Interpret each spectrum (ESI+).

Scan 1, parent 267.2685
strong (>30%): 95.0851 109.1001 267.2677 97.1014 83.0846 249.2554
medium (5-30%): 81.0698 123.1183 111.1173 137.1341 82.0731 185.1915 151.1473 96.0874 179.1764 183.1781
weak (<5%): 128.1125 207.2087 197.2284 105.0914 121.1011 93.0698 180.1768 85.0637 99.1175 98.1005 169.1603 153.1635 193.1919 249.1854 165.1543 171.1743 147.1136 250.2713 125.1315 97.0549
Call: The ion is C18H35O+. Elutes at 9.1 min.
Peak formulas, by exact mass: 81.0698: C6H9+ (C12H26O lost); 83.0846: C6H11+ (C12H24O lost); 95.0851: C7H11+ (C11H24O lost); 97.1014: C7H13+ (C11H22O lost); 109.1001: C8H13+ (C10H22O lost); 111.1173: C8H15+ (C10H20O lost); 151.1473: C11H19+ (C7H16O lost); 267.2677: precursor

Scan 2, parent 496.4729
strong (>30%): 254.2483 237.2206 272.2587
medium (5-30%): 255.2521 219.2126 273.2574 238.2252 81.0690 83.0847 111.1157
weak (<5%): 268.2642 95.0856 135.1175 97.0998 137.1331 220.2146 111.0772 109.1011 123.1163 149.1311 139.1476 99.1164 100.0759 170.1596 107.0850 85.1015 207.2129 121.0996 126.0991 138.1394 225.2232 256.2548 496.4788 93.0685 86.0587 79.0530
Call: C31H62NO3+; most likely C31H61NO3 as [M+H]+. No structure assigned. Elutes at 9.1 min.
Peak formulas, by exact mass: 81.0690: C6H9+; 83.0847: C6H11+; 95.0856: C7H11+; 111.1157: C8H15+; 135.1175: C10H15+; 237.2206: C16H29O+; 254.2483: C16H32NO+; 268.2642: C17H34NO+; 272.2587: C16H34NO2+

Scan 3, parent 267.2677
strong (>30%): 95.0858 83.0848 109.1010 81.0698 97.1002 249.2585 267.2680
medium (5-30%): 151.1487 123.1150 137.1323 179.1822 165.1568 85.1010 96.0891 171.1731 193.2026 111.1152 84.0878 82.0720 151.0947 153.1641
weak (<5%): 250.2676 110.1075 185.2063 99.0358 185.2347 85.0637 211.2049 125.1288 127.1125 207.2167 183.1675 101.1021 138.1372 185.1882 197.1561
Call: The ion is C18H35O+. Elutes at 9.1 min.
Peak formulas, by exact mass: 81.0698: C6H9+ (C12H26O lost); 83.0848: C6H11+ (C12H24O lost); 85.0637: C5H9O+ (C13H26 lost); 85.1010: C6H13+ (C12H22O lost); 95.0858: C7H11+ (C11H24O lost); 97.1002: C7H13+ (C11H22O lost); 109.1010: C8H13+ (C10H22O lost); 137.1323: C10H17+ (C8H18O lost); 151.1487: C11H19+ (C7H16O lost); 153.1641: C11H21+ (C7H14O lost); 171.1731: C11H23O+ (C7H12 lost); 211.2049: C14H27O+ (C4H8 lost); 249.2585: C18H33+ (H2O lost); 267.2680: precursor

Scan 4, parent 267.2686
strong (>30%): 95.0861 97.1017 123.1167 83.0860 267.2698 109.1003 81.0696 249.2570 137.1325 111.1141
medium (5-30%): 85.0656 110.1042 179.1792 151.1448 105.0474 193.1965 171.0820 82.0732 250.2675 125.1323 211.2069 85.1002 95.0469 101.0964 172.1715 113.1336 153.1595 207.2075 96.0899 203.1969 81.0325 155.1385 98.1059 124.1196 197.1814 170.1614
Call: The ion is C18H35O+. Elutes at 9.1 min.
Peak formulas, by exact mass: 81.0696: C6H9+ (C12H26O lost); 83.0860: C6H11+ (C12H24O lost); 85.0656: C5H9O+ (C13H26 lost); 85.1002: C6H13+ (C12H22O lost); 95.0861: C7H11+ (C11H24O lost); 97.1017: C7H13+ (C11H22O lost); 101.0964: C6H13O+ (C12H22 lost); 109.1003: C8H13+ (C10H22O lost); 123.1167: C9H15+ (C9H20O lost); 125.1323: C9H17+ (C9H18O lost); 137.1325: C10H17+ (C8H18O lost); 179.1792: C13H23+ (C5H12O lost); 249.2570: C18H33+ (H2O lost); 267.2698: precursor

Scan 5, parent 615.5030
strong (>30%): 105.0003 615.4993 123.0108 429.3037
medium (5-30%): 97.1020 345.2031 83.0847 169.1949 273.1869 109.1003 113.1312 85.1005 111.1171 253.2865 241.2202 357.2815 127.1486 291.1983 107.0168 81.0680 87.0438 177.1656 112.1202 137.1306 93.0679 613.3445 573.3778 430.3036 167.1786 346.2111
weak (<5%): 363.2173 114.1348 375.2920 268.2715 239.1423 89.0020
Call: Best ion formula, uncertain: C36H71O5S+. Elutes at 9.1 min.
Peak formulas, by exact mass: 83.0847: C6H11+; 85.1005: C6H13+; 87.0438: C4H7O2+; 97.1020: C7H13+; 105.0003: C3H5O2S+; 107.0168: C3H7O2S+; 109.1003: C8H13+; 111.1171: C8H15+; 123.0108: C3H7O3S+; 127.1486: C9H19+; 167.1786: C12H23+; 169.1949: C12H25+; 273.1869: C15H29O2S+; 291.1983: C15H31O3S+; 357.2815: C21H41O2S+; 363.2173: C18H35O5S+; 375.2920: C21H43O3S+; 429.3037: C24H45O4S+ (C12H26O lost); 615.4993: precursor

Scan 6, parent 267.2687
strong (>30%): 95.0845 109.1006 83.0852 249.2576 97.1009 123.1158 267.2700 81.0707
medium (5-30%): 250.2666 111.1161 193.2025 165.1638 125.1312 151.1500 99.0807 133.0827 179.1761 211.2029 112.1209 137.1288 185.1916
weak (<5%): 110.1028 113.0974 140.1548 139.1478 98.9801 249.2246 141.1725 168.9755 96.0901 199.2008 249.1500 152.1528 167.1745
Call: The ion is C18H35O+. Elutes at 9.1 min.
Peak formulas, by exact mass: 81.0707: C6H9+ (C12H26O lost); 83.0852: C6H11+ (C12H24O lost); 95.0845: C7H11+ (C11H24O lost); 97.1009: C7H13+ (C11H22O lost); 99.0807: C6H11O+ (C12H24 lost); 109.1006: C8H13+ (C10H22O lost); 111.1161: C8H15+ (C10H20O lost); 123.1158: C9H15+ (C9H20O lost); 125.1312: C9H17+ (C9H18O lost); 165.1638: C12H21+ (C6H14O lost); 249.2576: C18H33+ (H2O lost); 267.2700: precursor

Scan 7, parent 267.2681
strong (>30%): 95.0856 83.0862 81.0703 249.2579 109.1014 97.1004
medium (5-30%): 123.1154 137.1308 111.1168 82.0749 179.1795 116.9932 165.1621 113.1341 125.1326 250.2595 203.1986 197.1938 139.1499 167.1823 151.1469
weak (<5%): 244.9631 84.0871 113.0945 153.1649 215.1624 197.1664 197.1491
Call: The ion is C18H35O+. Elutes at 9.1 min.
Peak formulas, by exact mass: 81.0703: C6H9+ (C12H26O lost); 83.0862: C6H11+ (C12H24O lost); 95.0856: C7H11+ (C11H24O lost); 97.1004: C7H13+ (C11H22O lost); 109.1014: C8H13+ (C10H22O lost); 111.1168: C8H15+ (C10H20O lost); 125.1326: C9H17+ (C9H18O lost); 151.1469: C11H19+ (C7H16O lost); 179.1795: C13H23+ (C5H12O lost); 249.2579: C18H33+ (H2O lost)

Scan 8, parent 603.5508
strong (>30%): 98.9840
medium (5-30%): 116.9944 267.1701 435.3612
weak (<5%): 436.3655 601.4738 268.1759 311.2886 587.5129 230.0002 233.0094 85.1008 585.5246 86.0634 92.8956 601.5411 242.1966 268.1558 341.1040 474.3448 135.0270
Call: C36H76O4P+; most likely C36H75O4P as [M+H]+. No structure assigned. Class: Organic phosphoric acids and derivatives. Elutes at 9.2 min.
Peak formulas, by exact mass: 98.9840: H4O4P+; 267.1701: C12H28O4P+; 435.3612: C24H52O4P+ (C12H24 lost)
Candidates for C36H75O4P [M+H]+, with the chance of each: tridodecyl phosphate, CCCCCCCCCCCCOP(=O)(OCCCCCCCCCCCC)OCCCCCCCCCCCC (45%); tris(2-butyloctyl) phosphate, CCCCCCC(CCCC)COP(=O)(OCC(CCCC)CCCCCC)OCC(CCCC)CCCCCC (6%); tris(10-methylundecyl) phosphate, CC(C)CCCCCCCCCOP(=O)(OCCCCCCCCCC(C)C)OCCCCCCCCCC(C)C (6%); tris(2,6,8-trimethylnonyl) phosphate, CC(C)CC(C)CCCC(C)COP(=O)(OCC(C)CCCC(C)CC(C)C)OCC(C)CCCC(C)CC(C)C (5%); none of these (38%)

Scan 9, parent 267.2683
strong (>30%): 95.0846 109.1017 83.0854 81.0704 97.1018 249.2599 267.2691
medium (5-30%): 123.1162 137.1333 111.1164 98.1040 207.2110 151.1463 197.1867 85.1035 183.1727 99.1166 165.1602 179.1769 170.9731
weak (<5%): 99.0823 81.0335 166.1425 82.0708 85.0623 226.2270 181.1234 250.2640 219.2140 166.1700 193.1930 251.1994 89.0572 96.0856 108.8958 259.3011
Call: The ion is C18H35O+. Elutes at 9.2 min.
Peak formulas, by exact mass: 81.0704: C6H9+ (C12H26O lost); 83.0854: C6H11+ (C12H24O lost); 95.0846: C7H11+ (C11H24O lost); 97.1018: C7H13+ (C11H22O lost); 99.1166: C7H15+ (C11H20O lost); 109.1017: C8H13+ (C10H22O lost); 111.1164: C8H15+ (C10H20O lost); 123.1162: C9H15+ (C9H20O lost); 137.1333: C10H17+ (C8H18O lost); 207.2110: C15H27+ (C3H8O lost); 267.2691: precursor

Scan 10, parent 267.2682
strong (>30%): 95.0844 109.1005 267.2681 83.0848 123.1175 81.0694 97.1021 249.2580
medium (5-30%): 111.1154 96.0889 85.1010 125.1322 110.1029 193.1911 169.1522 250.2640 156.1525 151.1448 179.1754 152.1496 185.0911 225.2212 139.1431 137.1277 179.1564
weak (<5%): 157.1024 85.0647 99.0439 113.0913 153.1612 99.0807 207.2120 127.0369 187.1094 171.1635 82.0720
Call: The ion is C18H35O+. Elutes at 9.2 min.
Peak formulas, by exact mass: 81.0694: C6H9+ (C12H26O lost); 83.0848: C6H11+ (C12H24O lost); 85.0647: C5H9O+ (C13H26 lost); 85.1010: C6H13+ (C12H22O lost); 95.0844: C7H11+ (C11H24O lost); 109.1005: C8H13+ (C10H22O lost); 123.1175: C9H15+ (C9H20O lost); 125.1322: C9H17+ (C9H18O lost); 225.2212: C15H29O+ (C3H6 lost); 249.2580: C18H33+ (H2O lost); 267.2681: precursor

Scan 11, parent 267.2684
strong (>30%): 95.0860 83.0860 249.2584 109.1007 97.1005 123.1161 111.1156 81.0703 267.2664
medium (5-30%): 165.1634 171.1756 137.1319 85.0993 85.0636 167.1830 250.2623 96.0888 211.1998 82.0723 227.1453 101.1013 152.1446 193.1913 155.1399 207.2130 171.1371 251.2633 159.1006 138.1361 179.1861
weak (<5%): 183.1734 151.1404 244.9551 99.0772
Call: The ion is C18H35O+. Elutes at 9.2 min.
Peak formulas, by exact mass: 81.0703: C6H9+ (C12H26O lost); 83.0860: C6H11+ (C12H24O lost); 95.0860: C7H11+ (C11H24O lost); 97.1005: C7H13+ (C11H22O lost); 109.1007: C8H13+ (C10H22O lost); 111.1156: C8H15+ (C10H20O lost); 123.1161: C9H15+ (C9H20O lost); 137.1319: C10H17+ (C8H18O lost); 165.1634: C12H21+ (C6H14O lost); 183.1734: C12H23O+ (C6H12 lost); 249.2584: C18H33+ (H2O lost); 267.2664: precursor

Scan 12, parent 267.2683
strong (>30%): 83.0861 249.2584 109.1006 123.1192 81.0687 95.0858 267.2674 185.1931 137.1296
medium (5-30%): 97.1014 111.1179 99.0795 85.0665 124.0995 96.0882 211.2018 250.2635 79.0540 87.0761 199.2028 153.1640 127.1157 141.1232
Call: The ion is C18H35O+. Elutes at 9.2 min.
Peak formulas, by exact mass: 79.0540: C6H7+ (C12H28O lost); 81.0687: C6H9+ (C12H26O lost); 83.0861: C6H11+ (C12H24O lost); 95.0858: C7H11+ (C11H24O lost); 97.1014: C7H13+ (C11H22O lost); 99.0795: C6H11O+ (C12H24 lost); 109.1006: C8H13+ (C10H22O lost); 153.1640: C11H21+ (C7H14O lost); 249.2584: C18H33+ (H2O lost); 267.2674: precursor

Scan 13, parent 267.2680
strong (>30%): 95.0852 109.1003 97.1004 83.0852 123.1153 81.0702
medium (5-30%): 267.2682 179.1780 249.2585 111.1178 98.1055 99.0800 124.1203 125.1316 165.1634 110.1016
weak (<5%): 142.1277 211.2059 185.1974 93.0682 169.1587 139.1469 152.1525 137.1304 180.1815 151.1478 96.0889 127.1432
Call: The ion is C18H35O+. Elutes at 9.2 min.
Peak formulas, by exact mass: 81.0702: C6H9+ (C12H26O lost); 83.0852: C6H11+ (C12H24O lost); 95.0852: C7H11+ (C11H24O lost); 97.1004: C7H13+ (C11H22O lost); 99.0800: C6H11O+ (C12H24 lost); 109.1003: C8H13+ (C10H22O lost); 125.1316: C9H17+ (C9H18O lost); 165.1634: C12H21+ (C6H14O lost); 179.1780: C13H23+ (C5H12O lost); 211.2059: C14H27O+ (C4H8 lost); 249.2585: C18H33+ (H2O lost); 267.2682: precursor

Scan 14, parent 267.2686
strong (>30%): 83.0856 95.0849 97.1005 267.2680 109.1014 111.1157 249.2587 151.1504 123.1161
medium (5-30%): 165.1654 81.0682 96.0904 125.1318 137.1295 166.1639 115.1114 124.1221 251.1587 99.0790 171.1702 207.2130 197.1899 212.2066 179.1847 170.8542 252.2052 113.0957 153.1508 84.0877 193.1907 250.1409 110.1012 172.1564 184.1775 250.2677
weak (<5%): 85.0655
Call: The ion is C18H35O+. Elutes at 9.2 min.
Peak formulas, by exact mass: 83.0856: C6H11+ (C12H24O lost); 85.0655: C5H9O+ (C13H26 lost); 95.0849: C7H11+ (C11H24O lost); 97.1005: C7H13+ (C11H22O lost); 109.1014: C8H13+ (C10H22O lost); 111.1157: C8H15+ (C10H20O lost); 113.0957: C7H13O+ (C11H22 lost); 115.1114: C7H15O+ (C11H20 lost); 123.1161: C9H15+ (C9H20O lost); 125.1318: C9H17+ (C9H18O lost); 197.1899: C13H25O+ (C5H10 lost); 249.2587: C18H33+ (H2O lost); 267.2680: precursor

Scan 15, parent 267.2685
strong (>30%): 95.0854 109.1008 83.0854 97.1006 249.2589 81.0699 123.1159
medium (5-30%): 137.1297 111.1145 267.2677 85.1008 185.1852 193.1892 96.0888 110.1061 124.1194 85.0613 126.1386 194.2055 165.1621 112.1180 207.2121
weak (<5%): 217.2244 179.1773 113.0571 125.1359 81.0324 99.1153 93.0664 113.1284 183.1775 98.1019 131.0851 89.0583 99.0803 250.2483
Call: The ion is C18H35O+. Elutes at 9.2 min.
Peak formulas, by exact mass: 81.0699: C6H9+ (C12H26O lost); 83.0854: C6H11+ (C12H24O lost); 85.1008: C6H13+ (C12H22O lost); 95.0854: C7H11+ (C11H24O lost); 97.1006: C7H13+ (C11H22O lost); 109.1008: C8H13+ (C10H22O lost); 123.1159: C9H15+ (C9H20O lost); 249.2589: C18H33+ (H2O lost); 267.2677: precursor

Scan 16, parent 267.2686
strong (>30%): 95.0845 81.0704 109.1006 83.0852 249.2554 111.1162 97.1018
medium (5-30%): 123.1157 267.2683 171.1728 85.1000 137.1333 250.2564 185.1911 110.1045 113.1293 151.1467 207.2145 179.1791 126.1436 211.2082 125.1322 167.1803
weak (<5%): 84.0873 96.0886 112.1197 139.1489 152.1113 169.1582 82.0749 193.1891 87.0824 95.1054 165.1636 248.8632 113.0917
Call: The ion is C18H35O+. Elutes at 9.2 min.
Peak formulas, by exact mass: 81.0704: C6H9+ (C12H26O lost); 83.0852: C6H11+ (C12H24O lost); 85.1000: C6H13+ (C12H22O lost); 95.0845: C7H11+ (C11H24O lost); 97.1018: C7H13+ (C11H22O lost); 109.1006: C8H13+ (C10H22O lost); 111.1162: C8H15+ (C10H20O lost); 123.1157: C9H15+ (C9H20O lost); 125.1322: C9H17+ (C9H18O lost); 137.1333: C10H17+ (C8H18O lost); 139.1489: C10H19+ (C8H16O lost); 167.1803: C12H23+ (C6H12O lost); 179.1791: C13H23+ (C5H12O lost); 267.2683: precursor
Candidates for C18H36O2 [M+H-H2O]+, with the chance of each: stearic acid, CCCCCCCCCCCCCCCCCC(=O)O (10%); none of these (90%)

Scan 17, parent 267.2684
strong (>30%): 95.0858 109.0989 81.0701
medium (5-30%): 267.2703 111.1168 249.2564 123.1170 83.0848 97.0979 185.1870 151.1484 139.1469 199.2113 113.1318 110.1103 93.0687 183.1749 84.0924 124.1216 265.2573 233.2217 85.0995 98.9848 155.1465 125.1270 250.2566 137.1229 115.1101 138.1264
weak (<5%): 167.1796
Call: The ion is C18H35O+. Elutes at 9.3 min.
Peak formulas, by exact mass: 81.0701: C6H9+ (C12H26O lost); 83.0848: C6H11+ (C12H24O lost); 93.0687: C7H9+ (C11H26O lost); 95.0858: C7H11+ (C11H24O lost); 111.1168: C8H15+ (C10H20O lost); 113.1318: C8H17+ (C10H18O lost); 123.1170: C9H15+ (C9H20O lost); 139.1469: C10H19+ (C8H16O lost); 151.1484: C11H19+ (C7H16O lost); 167.1796: C12H23+ (C6H12O lost); 183.1749: C12H23O+ (C6H12 lost); 249.2564: C18H33+ (H2O lost); 267.2703: precursor
Candidates for C18H36O2 [M+H-H2O]+, with the chance of each: stearic acid, CCCCCCCCCCCCCCCCCC(=O)O (10%); none of these (90%)

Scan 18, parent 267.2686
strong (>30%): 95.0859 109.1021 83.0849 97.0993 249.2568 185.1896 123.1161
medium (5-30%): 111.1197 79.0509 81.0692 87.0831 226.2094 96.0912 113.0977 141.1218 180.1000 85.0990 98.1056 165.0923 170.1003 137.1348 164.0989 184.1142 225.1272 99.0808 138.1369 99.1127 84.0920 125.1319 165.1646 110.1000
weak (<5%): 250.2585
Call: The ion is C18H35O+. Elutes at 9.3 min.
Peak formulas, by exact mass: 81.0692: C6H9+ (C12H26O lost); 83.0849: C6H11+ (C12H24O lost); 95.0859: C7H11+ (C11H24O lost); 99.0808: C6H11O+ (C12H24 lost); 109.1021: C8H13+ (C10H22O lost); 123.1161: C9H15+ (C9H20O lost); 125.1319: C9H17+ (C9H18O lost); 165.1646: C12H21+ (C6H14O lost); 185.1896: C12H25O+ (C6H10 lost); 249.2568: C18H33+ (H2O lost)

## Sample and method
Acquired on: maXis
Study design: Human fecal swab extracts from a citizen-science cohort were profiled by untargeted LC-MS/MS to explore the stool metabolome. Samples were chosen to contrast antibiotic use history and the number of different plants eaten per week. Swab and solvent blanks were run alongside the samples.
Run type: blank
Title: AMG 500 09202016
